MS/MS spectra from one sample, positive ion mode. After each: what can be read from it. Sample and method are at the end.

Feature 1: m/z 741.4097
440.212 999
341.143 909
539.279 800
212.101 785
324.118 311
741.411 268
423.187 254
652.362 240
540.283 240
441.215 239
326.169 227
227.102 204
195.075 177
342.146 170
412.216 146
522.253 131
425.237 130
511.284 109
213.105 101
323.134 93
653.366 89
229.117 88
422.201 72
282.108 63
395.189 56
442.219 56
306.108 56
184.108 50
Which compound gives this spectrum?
Unknown. RT = 221 s

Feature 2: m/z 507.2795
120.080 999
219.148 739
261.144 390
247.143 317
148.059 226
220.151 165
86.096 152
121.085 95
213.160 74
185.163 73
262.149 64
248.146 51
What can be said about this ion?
Composition C25H39N4O7+; not identified further. RT = 226 s.
Assigned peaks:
- 86.096 = C5H12N+
- 120.080 = C8H10N+
- 213.160 = C11H21N2O2+
- 247.143 = C14H19N2O2+
- 261.144 = C11H21N2O5+

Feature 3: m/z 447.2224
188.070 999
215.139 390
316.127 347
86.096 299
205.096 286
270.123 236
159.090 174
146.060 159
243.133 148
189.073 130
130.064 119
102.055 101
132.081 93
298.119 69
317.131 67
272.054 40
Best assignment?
C22H31N4O6+; most likely C22H30N4O6 as [M+H]+. No structure assigned. Likely class: Polypeptides. RT = 227 s.
Ranked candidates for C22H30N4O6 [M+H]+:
- CC(C)CC(N)C(=O)NC(CCC(=O)O)C(=O)NC(Cc1c[nH]c2ccccc12)C(=O)O, p=46%
- Neogen, CCC(C)C(N)C(=O)NC(CCC(=O)O)C(=O)NC(Cc1c[nH]c2ccccc12)C(=O)O, p=15%
- something else, p=39%
Assigned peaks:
- 86.096 = C5H12N+
- 102.055 = C4H8NO2+
- 132.081 = C9H10N+
- 146.060 = C9H8NO+
- 188.070 = C9H8N4O+•
- 215.139 = C10H19N2O3+
- 270.123 = C15H16N3O2+
- 298.119 = C16H16N3O3+

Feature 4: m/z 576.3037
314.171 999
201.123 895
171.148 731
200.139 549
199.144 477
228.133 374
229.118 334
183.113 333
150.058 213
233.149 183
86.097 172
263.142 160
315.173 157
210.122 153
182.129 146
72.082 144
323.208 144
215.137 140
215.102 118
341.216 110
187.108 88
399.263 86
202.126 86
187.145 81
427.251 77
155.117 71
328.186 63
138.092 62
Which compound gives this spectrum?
C25H46N5O8S+; most likely C25H45N5O8S as [M+H]+. No structure assigned. RT = 230 s.
Ranked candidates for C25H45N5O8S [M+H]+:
- CSCCC(NC(=O)C(CC(C)C)NC(=O)C(CC(=O)O)NC(=O)C(NC(=O)C(N)C(C)C)C(C)C)C(=O)O (in silico), p=9%
- CCC(C)C(NC(=O)C(CC(=O)O)NC(=O)C(NC(=O)C(N)C(C)C)C(C)C)C(=O)NC(CCSC)C(=O)O (in silico), p=5%
- something else, p=86%
Assigned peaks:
- 86.097 = C5H12N+
- 138.092 = C8H12NO+
- 150.058 = C5H12NO2S+
- 155.117 = C8H15N2O+
- 182.129 = C9H16N3O+
- 183.113 = C9H15N2O2+
- 187.108 = C8H15N2O3+
- 187.145 = C9H19N2O2+
- 199.144 = C10H19N2O2+
- 200.139 = C9H18N3O2+
- 201.123 = C9H17N2O3+
- 215.102 = C9H15N2O4+
- 229.118 = C10H17N2O4+
- 328.186 = C15H26N3O5+

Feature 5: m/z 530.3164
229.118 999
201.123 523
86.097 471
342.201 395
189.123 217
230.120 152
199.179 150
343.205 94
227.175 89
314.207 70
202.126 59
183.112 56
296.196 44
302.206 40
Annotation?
C24H44N5O8+; most likely C24H43N5O8 as [M+H]+. No structure assigned. RT = 234 s.
Assigned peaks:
- 86.097 = C5H12N+
- 189.123 = C8H17N2O3+
- 201.123 = C9H17N2O3+
- 227.175 = C12H23N2O2+
- 296.196 = C15H26N3O3+
- 314.207 = C15H28N3O4+
- 342.201 = C16H28N3O5+

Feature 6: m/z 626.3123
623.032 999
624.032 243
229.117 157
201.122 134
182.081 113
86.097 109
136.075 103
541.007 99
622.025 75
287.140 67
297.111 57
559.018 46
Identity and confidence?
No annotation. RT = 235 s

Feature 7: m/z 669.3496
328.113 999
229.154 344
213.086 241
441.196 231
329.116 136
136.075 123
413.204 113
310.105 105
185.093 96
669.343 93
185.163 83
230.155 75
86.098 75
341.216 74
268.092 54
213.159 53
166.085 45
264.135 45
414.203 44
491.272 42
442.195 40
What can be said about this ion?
C30H49N6O11+; most likely C30H48N6O11 as [M+H]+. No structure assigned. RT = 240 s.
Assigned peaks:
- 136.075 = C8H10NO+
- 264.135 = C13H18N3O3+
- 310.105 = C13H16N3O6+
- 414.203 = C22H28N3O5+
- 491.272 = C21H39N4O9+
- 669.343 = precursor

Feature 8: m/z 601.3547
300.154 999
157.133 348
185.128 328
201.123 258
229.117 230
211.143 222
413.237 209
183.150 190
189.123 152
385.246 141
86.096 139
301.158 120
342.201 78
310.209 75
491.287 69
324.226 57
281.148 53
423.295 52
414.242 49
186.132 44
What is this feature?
Unassigned. RT = 242 s

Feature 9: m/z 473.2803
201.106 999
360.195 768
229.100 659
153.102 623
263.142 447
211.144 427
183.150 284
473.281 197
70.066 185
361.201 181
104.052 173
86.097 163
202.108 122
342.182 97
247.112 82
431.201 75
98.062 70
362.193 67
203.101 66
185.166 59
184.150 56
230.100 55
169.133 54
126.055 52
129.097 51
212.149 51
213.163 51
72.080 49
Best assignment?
C22H41N4O5S+; most likely C22H40N4O5S as [M+H]+. No structure assigned. RT = 249 s.
Ranked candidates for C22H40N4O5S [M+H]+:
- CCC(C)C(N)C(=O)N1CCCC1C(=O)NC(CCSC)C(=O)NC(CC(C)C)C(=O)O (in silico), p=4%
- CCC(C)C(N)C(=O)N1CCCC1C(=O)NC(CCSC)C(=O)NC(C(=O)O)C(C)CC (in silico), p=4%
- CCC(C)C(NC(=O)C(CCSC)NC(=O)C1CCCN1C(=O)C(N)CC(C)C)C(=O)O (in silico), p=3%
- something else, p=89%
Assigned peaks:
- 72.080 = C4H10N+
- 86.097 = C5H12N+
- 104.052 = C4H10NS+
- 126.055 = C6H8NO2+
- 153.102 = C8H13N2O+
- 169.133 = C9H17N2O+
- 183.150 = C10H19N2O+
- 201.106 = C9H17N2OS+
- 211.144 = C11H19N2O2+
- 213.163 = C16H21+
- 230.100 = C14H16NS+
- 263.142 = C11H23N2O3S+
- 360.195 = C16H30N3O4S+
- 473.281 = precursor

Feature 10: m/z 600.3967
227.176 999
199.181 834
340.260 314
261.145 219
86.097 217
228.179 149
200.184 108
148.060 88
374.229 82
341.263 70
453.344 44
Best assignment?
C29H54N5O8+; most likely C29H53N5O8 as [M+H]+. No structure assigned. RT = 251 s.
Assigned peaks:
- 86.097 = C5H12N+
- 148.060 = C5H10NO4+
- 199.181 = C11H23N2O+
- 227.176 = C12H23N2O2+
- 261.145 = C11H21N2O5+
- 340.260 = C18H34N3O3+
- 374.229 = C17H32N3O6+

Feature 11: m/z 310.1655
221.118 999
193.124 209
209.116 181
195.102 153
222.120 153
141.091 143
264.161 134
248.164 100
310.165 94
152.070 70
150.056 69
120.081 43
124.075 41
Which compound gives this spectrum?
Tentative composition C16H24NO5+. RT = 254 s.
Assigned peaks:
- 120.081 = C8H10N+
- 141.091 = C8H13O2+
- 150.056 = C8H8NO2+
- 152.070 = C8H10NO2+
- 195.102 = C11H15O3+
- 209.116 = C12H17O3+
- 221.118 = C13H17O3+
- 248.164 = C15H22NO2+
- 264.161 = C15H22NO3+
- 310.165 = precursor

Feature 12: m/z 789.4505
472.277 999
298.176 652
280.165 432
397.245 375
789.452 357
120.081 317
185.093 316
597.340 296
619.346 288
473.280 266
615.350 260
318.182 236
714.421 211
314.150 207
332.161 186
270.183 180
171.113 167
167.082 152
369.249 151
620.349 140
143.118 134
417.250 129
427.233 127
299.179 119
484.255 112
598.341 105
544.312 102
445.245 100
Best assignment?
C38H61N8O10+; most likely C38H60N8O10 as [M+H]+. No structure assigned. RT = 256 s.
Assigned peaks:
- 120.081 = C8H10N+
- 143.118 = C7H15N2O+
- 167.082 = C8H11N2O2+
- 171.113 = C8H15N2O2+
- 185.093 = C8H13N2O3+
- 270.183 = C13H24N3O3+
- 280.165 = C14H22N3O3+
- 314.150 = C17H20N3O3+
- 318.182 = C17H24N3O3+
- 472.277 = C21H38N5O7+
- 714.421 = C36H56N7O8+
- 789.452 = precursor

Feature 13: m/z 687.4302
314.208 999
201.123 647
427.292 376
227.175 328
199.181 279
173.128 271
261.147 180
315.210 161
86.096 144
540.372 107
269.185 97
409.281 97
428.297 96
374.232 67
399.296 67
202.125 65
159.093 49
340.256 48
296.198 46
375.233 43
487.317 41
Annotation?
C32H59N6O10+; most likely C32H58N6O10 as [M+H]+. No structure assigned. RT = 258 s.
Assigned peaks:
- 86.096 = C5H12N+
- 159.093 = C10H11N2+
- 173.128 = C8H17N2O2+
- 199.181 = C11H23N2O+
- 201.123 = C9H17N2O3+
- 227.175 = C12H23N2O2+
- 261.147 = C12H17N6O+
- 314.208 = C15H28N3O4+
- 340.256 = C13H34N5O5+
- 375.233 = C26H31O2+
- 399.296 = C20H39N4O4+
- 540.372 = C26H54NO10+

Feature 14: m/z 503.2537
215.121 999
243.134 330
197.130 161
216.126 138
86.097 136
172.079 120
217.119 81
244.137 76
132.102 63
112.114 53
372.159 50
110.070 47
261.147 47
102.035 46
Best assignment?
No annotation. RT = 265 s

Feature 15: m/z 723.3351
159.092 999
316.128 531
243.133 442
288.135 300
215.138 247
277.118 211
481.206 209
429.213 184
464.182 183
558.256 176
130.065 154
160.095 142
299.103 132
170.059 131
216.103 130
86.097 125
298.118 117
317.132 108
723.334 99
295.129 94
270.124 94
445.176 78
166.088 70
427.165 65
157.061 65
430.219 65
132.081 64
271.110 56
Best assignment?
C36H47N6O10+; most likely C36H46N6O10 as [M+H]+. No structure assigned. RT = 268 s.
Ranked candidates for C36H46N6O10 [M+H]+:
- CCC(C)C(N)C(=O)NC(CCC(=O)O)C(=O)NC(Cc1c[nH]c2ccccc12)C(=O)NC(CCC(=O)O)C(=O)NC(Cc1ccccc1)C(=O)O, p=45%
- CC(C)CC(N)C(=O)NC(CCC(=O)O)C(=O)NC(Cc1c[nH]c2ccccc12)C(=O)NC(CCC(=O)O)C(=O)NC(Cc1ccccc1)C(=O)O (in silico), p=3%
- something else, p=52%
Assigned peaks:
- 86.097 = C5H12N+
- 130.065 = C9H8N+
- 132.081 = C9H10N+
- 157.061 = C6H9N2O3+
- 159.092 = C10H11N2+
- 170.059 = C9H6N4+•
- 215.138 = C10H19N2O3+
- 216.103 = C13H14NO2+
- 243.133 = C9H17N5O3+•
- 270.124 = C15H16N3O2+
- 271.110 = C15H15N2O3+
- 277.118 = C14H17N2O4+
- 288.135 = C15H18N3O3+
- 427.165 = C26H23N2O4+
- 445.176 = C26H25N2O5+
- 464.182 = C25H26N3O6+
- 558.256 = C27H36N5O8+
- 723.334 = precursor

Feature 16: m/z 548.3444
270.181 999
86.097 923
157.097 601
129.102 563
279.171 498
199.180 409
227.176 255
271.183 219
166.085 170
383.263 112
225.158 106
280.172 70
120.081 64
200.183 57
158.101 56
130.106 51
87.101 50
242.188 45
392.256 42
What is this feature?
C28H46N5O6+; most likely C28H45N5O6 as [M+H]+. No structure assigned. RT = 269 s.
Assigned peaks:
- 86.097 = C5H12N+
- 120.081 = C8H10N+
- 129.102 = C6H13N2O+
- 157.097 = C7H13N2O2+
- 166.085 = C7H10N4O+•
- 199.180 = C11H23N2O+
- 225.158 = C10H19N5O+•
- 227.176 = C12H23N2O2+
- 242.188 = C12H24N3O2+
- 270.181 = C13H24N3O3+
- 279.171 = C15H23N2O3+
- 392.256 = C21H34N3O4+

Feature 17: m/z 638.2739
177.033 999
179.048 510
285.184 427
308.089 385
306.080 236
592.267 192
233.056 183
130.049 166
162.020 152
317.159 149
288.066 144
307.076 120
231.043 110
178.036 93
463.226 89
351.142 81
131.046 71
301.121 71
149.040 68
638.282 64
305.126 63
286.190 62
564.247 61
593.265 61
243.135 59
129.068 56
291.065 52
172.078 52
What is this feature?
Unknown. RT = 297 s

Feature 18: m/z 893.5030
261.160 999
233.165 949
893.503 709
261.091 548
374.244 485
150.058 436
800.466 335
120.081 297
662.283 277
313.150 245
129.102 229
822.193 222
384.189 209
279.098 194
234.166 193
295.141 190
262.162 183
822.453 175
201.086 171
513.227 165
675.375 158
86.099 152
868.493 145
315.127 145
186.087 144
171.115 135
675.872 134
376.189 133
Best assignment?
Unassigned. RT = 301 s

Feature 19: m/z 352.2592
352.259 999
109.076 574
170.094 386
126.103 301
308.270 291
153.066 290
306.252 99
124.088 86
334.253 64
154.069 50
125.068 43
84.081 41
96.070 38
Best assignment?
C19H34N3O3+; most likely C19H33N3O3 as [M+H]+. No structure assigned. RT = 332 s.
Ranked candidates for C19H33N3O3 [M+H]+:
- CCCCCCCCCCCC(=O)NC(Cc1cncn1C)C(=O)O (in silico), p=21%
- something else, p=79%
Assigned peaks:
- 84.081 = C5H10N+
- 109.076 = C6H9N2+
- 124.088 = C6H10N3+
- 126.103 = C6H12N3+
- 153.066 = C7H9N2O2+
- 308.270 = C18H34N3O+
- 352.259 = precursor

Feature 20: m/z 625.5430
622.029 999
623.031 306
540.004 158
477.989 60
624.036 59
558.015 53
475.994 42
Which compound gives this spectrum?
Not annotated. RT = 335 s

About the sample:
Source given for the study: food metagenome
Mass spectrometer: maXis
Material: turkey
Method: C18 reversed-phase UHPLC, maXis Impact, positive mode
Extract: ethanol
Title: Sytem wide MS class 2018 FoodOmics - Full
